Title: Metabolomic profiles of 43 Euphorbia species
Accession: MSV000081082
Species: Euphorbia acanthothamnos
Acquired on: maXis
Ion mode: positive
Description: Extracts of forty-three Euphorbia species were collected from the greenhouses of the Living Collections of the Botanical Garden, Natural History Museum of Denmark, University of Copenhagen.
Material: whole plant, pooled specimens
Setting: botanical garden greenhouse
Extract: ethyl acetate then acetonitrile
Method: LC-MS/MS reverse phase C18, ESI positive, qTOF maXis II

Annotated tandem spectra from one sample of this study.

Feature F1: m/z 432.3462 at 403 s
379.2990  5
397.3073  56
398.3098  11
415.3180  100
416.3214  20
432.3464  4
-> C27H46NO3+; most likely C27H42O3 as [M+NH4]+. No structure assigned. Likely class: Steroids and steroid derivatives.
Fragment ions: 397.3073 C27H41O2+ loss of H2O + NH3; 415.3180 C27H43O3+ loss of NH3; 432.3464 precursor

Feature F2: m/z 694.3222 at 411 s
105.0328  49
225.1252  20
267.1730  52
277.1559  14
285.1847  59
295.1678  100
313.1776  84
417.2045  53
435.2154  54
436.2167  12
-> C38H48NO11+; most likely C38H44O11 as [M+NH4]+. No structure assigned.
Fragment ions: 105.0328 C7H5O+; 225.1252 C16H17O+; 267.1730 C19H23O+; 277.1559 C20H21O+; 295.1678 C20H23O2+; 313.1776 C20H25O3+; 417.2045 C27H29O4+; 435.2154 C27H31O5+

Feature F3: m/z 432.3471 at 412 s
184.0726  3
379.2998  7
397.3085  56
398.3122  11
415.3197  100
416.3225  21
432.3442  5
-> The ion is C27H46NO3+. Likely class: Steroids and steroid derivatives.
Fragment ions: 397.3085 C27H41O2+ loss of H2O + NH3; 415.3197 C27H43O3+ loss of NH3; 432.3442 precursor

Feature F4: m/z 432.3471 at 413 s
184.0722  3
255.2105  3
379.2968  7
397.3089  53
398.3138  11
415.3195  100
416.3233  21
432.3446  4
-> The ion is C27H46NO3+. Likely class: Steroids and steroid derivatives.
Fragment ions: 379.2968 C27H39O+ loss of 2 H2O + NH3; 397.3089 C27H41O2+ loss of H2O + NH3; 415.3195 C27H43O3+ loss of NH3; 432.3446 precursor

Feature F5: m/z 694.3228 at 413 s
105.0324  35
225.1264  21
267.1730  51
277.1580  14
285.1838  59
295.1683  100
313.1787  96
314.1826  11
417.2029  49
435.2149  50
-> C38H48NO11+; most likely C38H44O11 as [M+NH4]+. No structure assigned.
Fragment ions: 105.0324 C7H5O+; 225.1264 C16H17O+; 267.1730 C19H23O+; 277.1580 C20H21O+; 285.1838 C19H25O2+; 295.1683 C20H23O2+; 313.1787 C20H25O3+; 417.2029 C27H29O4+; 435.2149 C27H31O5+

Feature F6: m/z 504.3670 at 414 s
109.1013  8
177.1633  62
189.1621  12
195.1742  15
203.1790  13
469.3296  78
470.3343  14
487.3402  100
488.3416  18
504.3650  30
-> The ion is C30H50NO5+.
Fragment ions: 109.1013 C8H13+; 177.1633 C13H21+; 189.1621 C14H21+; 203.1790 C15H23+; 469.3296 C30H45O4+ loss of H2O + NH3; 487.3402 C30H47O5+ loss of NH3; 504.3650 precursor

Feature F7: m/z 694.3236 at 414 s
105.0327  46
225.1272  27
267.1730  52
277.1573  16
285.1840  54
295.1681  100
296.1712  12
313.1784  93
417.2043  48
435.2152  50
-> C38H48NO11+; most likely C38H44O11 as [M+NH4]+. No structure assigned.
Fragment ions: 105.0327 C7H5O+; 267.1730 C19H23O+; 277.1573 C20H21O+; 285.1840 C19H25O2+; 295.1681 C20H23O2+; 313.1784 C20H25O3+; 417.2043 C27H29O4+; 435.2152 C27H31O5+

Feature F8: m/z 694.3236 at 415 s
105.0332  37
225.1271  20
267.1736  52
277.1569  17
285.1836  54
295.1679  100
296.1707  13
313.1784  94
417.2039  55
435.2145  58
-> C38H48NO11+; most likely C38H44O11 as [M+NH4]+. No structure assigned.
Fragment ions: 105.0332 C7H5O+; 267.1736 C19H23O+; 277.1569 C20H21O+; 285.1836 C19H25O2+; 295.1679 C20H23O2+; 313.1784 C20H25O3+; 417.2039 C27H29O4+; 435.2145 C27H31O5+

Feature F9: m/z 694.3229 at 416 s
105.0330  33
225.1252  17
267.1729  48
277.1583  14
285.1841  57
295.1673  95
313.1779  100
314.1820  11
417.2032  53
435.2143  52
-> C38H48NO11+; most likely C38H44O11 as [M+NH4]+. No structure assigned.
Fragment ions: 105.0330 C7H5O+; 225.1252 C16H17O+; 267.1729 C19H23O+; 285.1841 C19H25O2+; 295.1673 C20H23O2+; 313.1779 C20H25O3+; 417.2032 C27H29O4+; 435.2143 C27H31O5+

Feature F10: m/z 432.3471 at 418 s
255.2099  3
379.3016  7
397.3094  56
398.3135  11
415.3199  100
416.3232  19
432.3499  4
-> C27H46NO3+; most likely C27H42O3 as [M+NH4]+. No structure assigned. Likely class: Steroids and steroid derivatives.
Fragment ions: 415.3199 C27H43O3+ loss of NH3

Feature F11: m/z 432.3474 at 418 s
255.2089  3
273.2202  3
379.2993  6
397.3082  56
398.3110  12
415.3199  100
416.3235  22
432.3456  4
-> C27H46NO3+; most likely C27H42O3 as [M+NH4]+. No structure assigned. Likely class: Steroids and steroid derivatives.
Fragment ions: 397.3082 C27H41O2+ loss of H2O + NH3; 415.3199 C27H43O3+ loss of NH3; 432.3456 precursor

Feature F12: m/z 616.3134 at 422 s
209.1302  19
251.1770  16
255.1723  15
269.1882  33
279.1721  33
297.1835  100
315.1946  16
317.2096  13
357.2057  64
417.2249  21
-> The ion is C33H46NO10+.
Fragment ions: 209.1302 C16H17+; 251.1770 C19H23+; 255.1723 C18H23O+; 269.1882 C19H25O+; 279.1721 C20H23O+; 297.1835 C20H25O2+; 315.1946 C20H27O3+; 317.2096 C20H29O3+; 357.2057 C25H27NO+•; 417.2249 C24H33O6+

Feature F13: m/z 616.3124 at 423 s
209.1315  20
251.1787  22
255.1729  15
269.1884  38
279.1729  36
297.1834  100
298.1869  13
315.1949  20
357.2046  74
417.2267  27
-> The ion is C33H46NO10+.
Fragment ions: 209.1315 C16H17+; 251.1787 C19H23+; 255.1729 C18H23O+; 269.1884 C19H25O+; 279.1729 C20H23O+; 297.1834 C20H25O2+; 315.1949 C20H27O3+; 357.2046 C22H29O4+; 417.2267 C27H31NO3+•

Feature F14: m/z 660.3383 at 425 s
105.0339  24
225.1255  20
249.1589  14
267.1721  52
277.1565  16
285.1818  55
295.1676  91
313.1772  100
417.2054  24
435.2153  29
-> C35H50NO11+; most likely C35H46O11 as [M+NH4]+. No structure assigned.
Fragment ions: 225.1255 C16H17O+; 267.1721 C19H23O+; 277.1565 C20H21O+; 285.1818 C19H25O2+; 295.1676 C20H23O2+; 313.1772 C20H25O3+; 435.2153 C27H31O5+

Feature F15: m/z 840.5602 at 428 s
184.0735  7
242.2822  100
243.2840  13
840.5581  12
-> Unknown.

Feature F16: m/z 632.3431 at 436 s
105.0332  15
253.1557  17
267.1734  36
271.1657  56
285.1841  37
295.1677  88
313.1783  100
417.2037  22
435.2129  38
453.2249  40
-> C34H50NO10+; most likely C34H46O10 as [M+NH4]+. No structure assigned.
Fragment ions: 105.0332 C7H5O+; 267.1734 C19H23O+; 285.1841 C19H25O2+; 295.1677 C20H23O2+; 313.1783 C20H25O3+; 453.2249 C27H33O6+

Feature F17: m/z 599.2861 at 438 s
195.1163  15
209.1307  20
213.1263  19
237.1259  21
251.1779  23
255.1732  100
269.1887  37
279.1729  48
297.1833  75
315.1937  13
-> C33H43O10+; most likely C33H42O10 as [M+H]+. No structure assigned.
Fragment ions: 195.1163 C15H15+; 209.1307 C16H17+; 213.1263 C15H17O+; 237.1259 C17H17O+; 251.1779 C19H23+; 255.1732 C18H23O+; 269.1887 C19H25O+; 279.1729 C20H23O+; 297.1833 C20H25O2+; 315.1937 C20H27O3+

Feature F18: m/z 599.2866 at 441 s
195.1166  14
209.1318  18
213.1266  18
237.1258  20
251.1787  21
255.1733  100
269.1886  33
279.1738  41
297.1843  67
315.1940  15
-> C33H43O10+; most likely C33H42O10 as [M+H]+. No structure assigned.
Fragment ions: 209.1318 C16H17+; 213.1266 C15H17O+; 237.1258 C17H17O+; 251.1787 C19H23+; 255.1733 C18H23O+; 269.1886 C19H25O+; 279.1738 C20H23O+; 297.1843 C20H25O2+; 315.1940 C20H27O3+

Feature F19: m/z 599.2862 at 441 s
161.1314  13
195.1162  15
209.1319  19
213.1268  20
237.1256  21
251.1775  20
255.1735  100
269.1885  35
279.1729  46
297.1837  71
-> C33H43O10+; most likely C33H42O10 as [M+H]+. No structure assigned.
Fragment ions: 195.1162 C15H15+; 209.1319 C16H17+; 213.1268 C15H17O+; 237.1256 C17H17O+; 251.1775 C19H23+; 255.1735 C18H23O+; 269.1885 C19H25O+; 279.1729 C20H23O+; 297.1837 C20H25O2+

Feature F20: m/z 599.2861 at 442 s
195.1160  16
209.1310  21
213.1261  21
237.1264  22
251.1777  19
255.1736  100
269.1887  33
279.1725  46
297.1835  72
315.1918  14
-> C33H43O10+; most likely C33H42O10 as [M+H]+. No structure assigned.
Fragment ions: 195.1160 C15H15+; 209.1310 C16H17+; 213.1261 C15H17O+; 237.1264 C17H17O+; 251.1777 C19H23+; 255.1736 C18H23O+; 269.1887 C19H25O+; 279.1725 C20H23O+; 297.1835 C20H25O2+

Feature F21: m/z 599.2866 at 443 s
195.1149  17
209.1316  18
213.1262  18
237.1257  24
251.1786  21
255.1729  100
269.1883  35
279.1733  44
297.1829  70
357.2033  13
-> C33H43O10+; most likely C33H42O10 as [M+H]+. No structure assigned.
Fragment ions: 195.1149 C15H15+; 209.1316 C16H17+; 213.1262 C15H17O+; 237.1257 C17H17O+; 251.1786 C19H23+; 255.1729 C18H23O+; 269.1883 C19H25O+; 279.1733 C20H23O+; 297.1829 C20H25O2+; 357.2033 C22H29O4+

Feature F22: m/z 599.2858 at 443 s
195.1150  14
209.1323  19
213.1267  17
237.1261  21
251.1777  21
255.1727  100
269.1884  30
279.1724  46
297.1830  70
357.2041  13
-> C33H43O10+; most likely C33H42O10 as [M+H]+. No structure assigned.
Fragment ions: 195.1150 C15H15+; 213.1267 C15H17O+; 237.1261 C17H17O+; 251.1777 C19H23+; 255.1727 C18H23O+; 269.1884 C19H25O+; 279.1724 C20H23O+; 297.1830 C20H25O2+; 357.2041 C22H29O4+

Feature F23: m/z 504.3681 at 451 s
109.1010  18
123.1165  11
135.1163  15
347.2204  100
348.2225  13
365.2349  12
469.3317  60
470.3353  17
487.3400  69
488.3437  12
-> C30H50NO5+; most likely C30H46O5 as [M+NH4]+. No structure assigned.
Fragment ions: 109.1010 C8H13+; 123.1165 C9H15+; 135.1163 C10H15+; 347.2204 C21H31O4+; 487.3400 C30H47O5+ loss of NH3

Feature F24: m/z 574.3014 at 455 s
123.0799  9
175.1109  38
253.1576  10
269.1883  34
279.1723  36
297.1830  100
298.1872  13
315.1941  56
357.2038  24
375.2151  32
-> C31H44NO9+; most likely C31H40O9 as [M+NH4]+. No structure assigned.
Fragment ions: 123.0799 C8H11O+; 175.1109 C12H15O+; 253.1576 C18H21O+; 269.1883 C19H25O+; 279.1723 C20H23O+; 297.1830 C20H25O2+; 315.1941 C20H27O3+; 357.2038 C22H29O4+; 375.2151 C22H31O5+

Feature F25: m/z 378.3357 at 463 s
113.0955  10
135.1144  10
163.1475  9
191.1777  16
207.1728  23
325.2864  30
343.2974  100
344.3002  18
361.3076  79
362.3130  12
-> C24H44NO2+; most likely C24H40O2 as [M+NH4]+. No structure assigned. Likely class: Steroids and steroid derivatives.
Fragment ions: 113.0955 C7H13O+; 163.1475 C12H19+; 191.1777 C14H23+; 207.1728 C14H23O+; 325.2864 C24H37+ loss of 2 H2O + NH3; 343.2974 C24H39O+ loss of H2O + NH3; 361.3076 C24H41O2+ loss of NH3
Candidates for C24H40O2 [M+NH4]+, with the chance of each: Aglaiabbreviatin C, CC(=O)C1CCC2(C)C1CCC1C3(C)CCC(O)C(C)(C)C3CCC12C: 0.14; not listed: 0.86

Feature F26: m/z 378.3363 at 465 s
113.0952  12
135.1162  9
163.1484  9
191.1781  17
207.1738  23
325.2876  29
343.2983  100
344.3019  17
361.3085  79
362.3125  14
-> C24H44NO2+; most likely C24H40O2 as [M+NH4]+. No structure assigned. Likely class: Steroids and steroid derivatives.
Fragment ions: 113.0952 C7H13O+; 135.1162 C10H15+; 191.1781 C14H23+; 207.1738 C14H23O+; 325.2876 C24H37+ loss of 2 H2O + NH3; 343.2983 C24H39O+ loss of H2O + NH3; 361.3085 C24H41O2+ loss of NH3
Candidates for C24H40O2 [M+NH4]+, with the chance of each: Aglaiabbreviatin C, CC(=O)C1CCC2(C)C1CCC1C3(C)CCC(O)C(C)(C)C3CCC12C: 0.14; not listed: 0.86

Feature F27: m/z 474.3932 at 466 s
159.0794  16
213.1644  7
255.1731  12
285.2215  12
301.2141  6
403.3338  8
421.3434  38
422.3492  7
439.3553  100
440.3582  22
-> C30H52NO3+; most likely C30H48O3 as [M+NH4]+. No structure assigned.
Fragment ions: 159.0794 C11H11O+; 255.1731 C18H23O+; 301.2141 C20H29O2+; 403.3338 C30H43+ loss of H9NO3; 421.3434 C30H45O+ loss of 2 H2O + NH3; 439.3553 C30H47O2+ loss of H2O + NH3

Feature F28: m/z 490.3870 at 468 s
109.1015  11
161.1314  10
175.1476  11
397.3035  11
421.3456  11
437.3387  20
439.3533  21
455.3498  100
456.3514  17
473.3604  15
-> C30H52NO4+; most likely C30H48O4 as [M+NH4]+. No structure assigned. Likely class: Prenol lipids.
Fragment ions: 175.1476 C13H19+; 437.3387 C30H45O2+ loss of 2 H2O + NH3; 455.3498 C30H47O3+ loss of H2O + NH3; 473.3604 C30H49O4+ loss of NH3

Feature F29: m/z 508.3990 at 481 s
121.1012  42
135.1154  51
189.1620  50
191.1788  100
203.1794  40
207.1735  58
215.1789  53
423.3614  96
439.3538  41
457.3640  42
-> C30H54NO5+; most likely C30H50O5 as [M+NH4]+. No structure assigned.
Fragment ions: 135.1154 C10H15+; 189.1620 C14H21+; 191.1788 C14H23+; 207.1735 C14H23O+; 215.1789 C16H23+

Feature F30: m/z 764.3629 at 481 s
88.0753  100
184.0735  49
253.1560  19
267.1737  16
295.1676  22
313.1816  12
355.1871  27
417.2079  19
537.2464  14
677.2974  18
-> Unassigned.

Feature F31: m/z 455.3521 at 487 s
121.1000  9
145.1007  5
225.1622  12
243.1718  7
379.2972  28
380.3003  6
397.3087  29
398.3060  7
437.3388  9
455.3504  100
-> The ion is C30H47O3+.
Fragment ions: 145.1007 C11H13+; 225.1622 C17H21+; 243.1718 C17H23O+; 379.2972 C27H39O+ loss of C3H8O2; 397.3087 C27H41O2+ loss of C3H6O; 437.3388 C30H45O2+ loss of H2O; 455.3504 precursor

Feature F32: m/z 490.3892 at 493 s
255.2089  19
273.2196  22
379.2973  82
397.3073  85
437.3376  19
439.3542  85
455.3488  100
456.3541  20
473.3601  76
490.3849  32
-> Tentative composition C30H52NO4+.
Fragment ions: 255.2089 C19H27+; 273.2196 C19H29O+; 379.2973 C27H39O+; 397.3073 C27H41O2+ loss of C3H11NO2; 437.3376 C30H45O2+ loss of 2 H2O + NH3; 455.3488 C30H47O3+ loss of H2O + NH3; 473.3601 C30H49O4+ loss of NH3; 490.3849 precursor

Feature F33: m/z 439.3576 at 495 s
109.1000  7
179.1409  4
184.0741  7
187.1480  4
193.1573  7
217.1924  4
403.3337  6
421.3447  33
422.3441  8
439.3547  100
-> The ion is C30H47O2+. Likely class: Prenol lipids.
Fragment ions: 109.1000 C8H13+; 179.1409 C12H19O+; 193.1573 C13H21O+; 403.3337 C30H43+ loss of 2 H2O; 421.3447 C30H45O+ loss of H2O; 439.3547 precursor

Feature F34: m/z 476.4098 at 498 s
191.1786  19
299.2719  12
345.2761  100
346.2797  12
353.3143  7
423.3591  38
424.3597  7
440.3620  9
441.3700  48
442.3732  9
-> C30H54NO3+; most likely C30H50O3 as [M+NH4]+. No structure assigned.
Fragment ions: 191.1786 C14H23+; 299.2719 C22H35+; 345.2761 C23H37O2+; 423.3591 C30H47O+ loss of 2 H2O + NH3; 441.3700 C30H49O2+ loss of H2O + NH3

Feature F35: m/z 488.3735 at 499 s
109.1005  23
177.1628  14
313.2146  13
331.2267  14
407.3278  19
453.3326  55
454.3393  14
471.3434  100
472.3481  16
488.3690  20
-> C30H50NO4+; most likely C30H46O4 as [M+NH4]+. No structure assigned.
Fragment ions: 109.1005 C8H13+; 177.1628 C13H21+; 313.2146 C21H29O2+; 407.3278 C29H43O+ loss of CH7NO3; 453.3326 C30H45O3+ loss of H2O + NH3; 454.3393 C30H46O3+•; 471.3434 C30H47O4+ loss of NH3; 488.3690 precursor

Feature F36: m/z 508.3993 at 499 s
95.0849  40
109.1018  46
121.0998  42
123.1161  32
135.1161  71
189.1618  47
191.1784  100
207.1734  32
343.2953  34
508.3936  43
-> C30H54NO5+; most likely C30H50O5 as [M+NH4]+. No structure assigned.
Fragment ions: 95.0849 C7H11+; 123.1161 C9H15+; 135.1161 C10H15+; 189.1618 C14H21+; 191.1784 C14H23+; 207.1734 C14H23O+; 508.3936 precursor

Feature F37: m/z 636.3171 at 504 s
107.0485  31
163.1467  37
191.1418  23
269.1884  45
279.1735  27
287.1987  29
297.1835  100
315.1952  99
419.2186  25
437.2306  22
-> The ion is C36H46NO9+.
Fragment ions: 107.0485 C7H7O+; 163.1467 C12H19+; 191.1418 C13H19O+; 269.1884 C19H25O+; 279.1735 C20H23O+; 287.1987 C19H27O2+; 297.1835 C20H25O2+; 315.1952 C23H25N+•; 419.2186 C27H31O4+; 437.2306 C27H33O5+

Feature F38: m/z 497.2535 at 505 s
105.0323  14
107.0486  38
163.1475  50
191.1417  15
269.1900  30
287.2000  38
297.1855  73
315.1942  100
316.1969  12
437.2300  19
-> The ion is C29H37O7+.
Fragment ions: 105.0323 C7H5O+; 107.0486 C7H7O+; 163.1475 C12H19+; 191.1417 C13H19O+; 287.2000 C19H27O2+; 315.1942 C20H27O3+; 437.2300 C27H33O5+ loss of C2H4O2
